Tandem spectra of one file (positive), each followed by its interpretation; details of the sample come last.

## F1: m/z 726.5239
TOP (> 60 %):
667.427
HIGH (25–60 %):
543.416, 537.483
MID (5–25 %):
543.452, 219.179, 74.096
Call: Unknown. Retention 324 s.

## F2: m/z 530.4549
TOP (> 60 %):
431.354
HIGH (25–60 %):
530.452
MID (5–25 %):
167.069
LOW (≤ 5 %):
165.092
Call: Ion formula C34H60NO3+; adduct and structure open. Retention 326 s.
Annotated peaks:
- 165.092: C10H13O2+
- 431.354: C28H47O3+
- 530.452: C34H60NO3+ (precursor)

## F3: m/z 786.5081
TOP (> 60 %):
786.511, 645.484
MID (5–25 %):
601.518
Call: Fragments are those of a phosphatidylethanolamine. Mass fits PE 40:9, C45H72NO8P, as [M+H]+. Retention 329 s.
Annotated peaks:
- 601.518: C39H69O4+
- 786.511: C45H73NO8P+ (precursor)

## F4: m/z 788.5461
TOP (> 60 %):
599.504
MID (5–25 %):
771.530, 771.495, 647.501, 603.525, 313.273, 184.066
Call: Level 3: PG 36:4 | C42H75O10P | [M+NH4]+. Retention 321 s.
Annotated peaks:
- 313.273: C19H37O3+
- 599.504: C39H67O4+
- 647.501: C36H72O7P+

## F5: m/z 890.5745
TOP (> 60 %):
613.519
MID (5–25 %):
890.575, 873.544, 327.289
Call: Ion C46H85NO13P+, likely [M+NH4]+ of C46H81O13P; structure open. Retention 327 s.
Annotated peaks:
- 327.289: C20H39O3+
- 613.519: C40H69O4+
- 873.544: C46H82O13P+
- 890.575: C46H85NO13P+ (precursor)

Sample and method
Sample origin: Rattus norvegicus
Material: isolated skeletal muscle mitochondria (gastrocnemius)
Strain: low capacity runner (LCR)
Treatment: 10 minutes exercise
Method: positive mode
Data set: Metabolomics Workbench ST000671 - GNPS - LCR/HCR rat mitochondrial study
Repository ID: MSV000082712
